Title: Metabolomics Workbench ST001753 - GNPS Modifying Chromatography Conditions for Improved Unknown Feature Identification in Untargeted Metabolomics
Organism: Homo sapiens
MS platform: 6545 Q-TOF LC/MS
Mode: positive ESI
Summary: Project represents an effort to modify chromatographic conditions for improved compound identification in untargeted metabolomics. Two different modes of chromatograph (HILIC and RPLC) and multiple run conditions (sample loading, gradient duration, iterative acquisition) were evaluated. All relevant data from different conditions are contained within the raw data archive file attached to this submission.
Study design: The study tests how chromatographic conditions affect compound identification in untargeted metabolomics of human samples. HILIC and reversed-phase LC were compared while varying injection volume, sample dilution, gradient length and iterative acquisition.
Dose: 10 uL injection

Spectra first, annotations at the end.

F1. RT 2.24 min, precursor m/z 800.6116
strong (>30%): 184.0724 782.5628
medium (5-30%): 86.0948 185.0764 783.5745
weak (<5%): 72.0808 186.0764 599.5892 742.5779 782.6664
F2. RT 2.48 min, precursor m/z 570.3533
strong (>30%): 104.1075 [C5H14NO+] 184.0741 570.3527 [C30H53NO7P+ precursor]
medium (5-30%): 45.0341 [C2H5O+] 87.0430 [C4H7O2+] 89.0600 133.0861 371.2229 [C19H34NO4P+•] 415.7472 510.2936
F3. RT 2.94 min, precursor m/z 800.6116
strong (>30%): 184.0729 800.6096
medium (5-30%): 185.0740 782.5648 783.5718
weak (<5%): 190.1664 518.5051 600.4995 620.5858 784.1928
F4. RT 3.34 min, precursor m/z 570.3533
strong (>30%): 104.1060 [C5H14NO+] 184.0741 570.3549 [C30H53NO7P+ precursor]
medium (5-30%): 60.0807 [C3H10N+] 89.0589 131.0695 [C6H11O3+] 177.1106 185.0762 219.1157 [C17H15+] 371.2268
F5. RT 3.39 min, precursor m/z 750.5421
strong (>30%): 359.2578 [C23H35O3+] 361.2722 [C23H37O3+] 390.2791 [C27H36NO+] 609.5281 750.5503
medium (5-30%): 81.0691 [C6H9+] 85.0286 [C4H5O2+] 93.0684 184.0735 364.2603 [C18H39NO4P+]
F6. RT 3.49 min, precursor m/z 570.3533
strong (>30%): 104.1074 [C5H14NO+] 184.0733 570.3524 [C30H53NO7P+ precursor]
medium (5-30%): 89.0603 94.0734 105.1088 166.0601 177.1105 371.2297 552.3456 [C30H51NO6P+ loss of H2O]
F7. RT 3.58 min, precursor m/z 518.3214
strong (>30%): 104.1072 [C5H14NO+] 184.0728 459.2489 [C21H41NaO7P+ loss of C3H9N] 518.3239 [C24H50NNaO7P+ precursor]
medium (5-30%): 86.0963 [C5H12N+] 146.9818 [C2H5NaO4P+] 460.2484 500.3097
weak (<5%): 71.0721 126.0662
F8. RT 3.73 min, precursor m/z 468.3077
strong (>30%): 104.1071 [C5H14NO+] 184.0729 468.3073 [C22H47NO7P+ precursor]
medium (5-30%): 86.0965 [C5H12N+] 177.1038 283.1729 450.3010 451.3017
weak (<5%): 45.0328 [C2H5O+] 60.0791
F9. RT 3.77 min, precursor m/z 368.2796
strong (>30%): 85.0284 [C4H5O2+] 368.2786 [C21H38NO4+ precursor]
medium (5-30%): 60.0803 [C3H10N+] 69.0700 [C5H9+] 83.0836 86.0313 112.0828 144.1002 189.1642 [C14H21+ loss of C7H17NO4] 261.1065
F10. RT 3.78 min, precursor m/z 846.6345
strong (>30%): 184.0730 846.6323 [C50H89NO7P+ precursor]
medium (5-30%): 788.6266 [C48H87NO5P+ loss of C2H2O2]
weak (<5%): 104.1088 124.9981 185.0774 715.3632 787.4573 788.6823 789.6204
F11. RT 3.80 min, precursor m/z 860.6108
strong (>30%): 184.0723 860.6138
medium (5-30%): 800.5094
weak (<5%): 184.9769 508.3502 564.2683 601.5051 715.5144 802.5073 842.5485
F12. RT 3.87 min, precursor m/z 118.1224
strong (>30%): 44.0498 [C2H6N+ loss of C4H10O] 72.0820 100.1118 [C6H14N+ loss of H2O]
medium (5-30%): 58.0637 59.0747 74.0945 118.1242
weak (<5%): 45.0323

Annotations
F1 (800.6116): The ion is best explained as C45H87NO8P+.
F2 (570.3533): Fragments are those of a lysophosphatidylcholine. Mass fits LPC 22:5, C30H52NO7P, as [M+H]+. The chain is known only by its carbons and double bonds.
F3 (800.6116): Precursor ion composition C45H87NO8P+; no structure assigned.
F4 (570.3533): [M+H]+ of LPC 22:5, C30H52NO7P (rule-based lipid annotation).
F5 (750.5421): The ion is C43H77NO7P+.
F6 (570.3533): LPC 22:5, C30H52NO7P, [M+H]+; lysophosphatidylcholine by its class-specific fragments. Double-bond position and branching are not determined.
F7 (518.3214): C24H50NO7P, [M+Na]+: LPC 16:0 or an isomer (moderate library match). Branching and the place of the chain on the backbone are not determined.
F8 (468.3077): [M+H]+ of LPC 14:0, C22H46NO7P (rule-based lipid annotation). The spectrum gives chain length, not branching or attachment site.
F9 (368.2796): Fragments are those of a acylcarnitine. Mass fits CAR 14:2, C21H37NO4, as [M+H]+. Double-bond position and branching are not determined.
F10 (846.6345): [M+H]+ of PC O-42:7, C50H88NO7P (rule-based lipid annotation).
F11 (860.6108): phosphatidylcholine; PC 42:7; C50H86NO8P; [M+H]+.
F12 (118.1224): C6H15NO, seen as [M+H]+. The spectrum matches N,N-Diethylethanolamine, CCN(CC)CCO (MSI level 2).
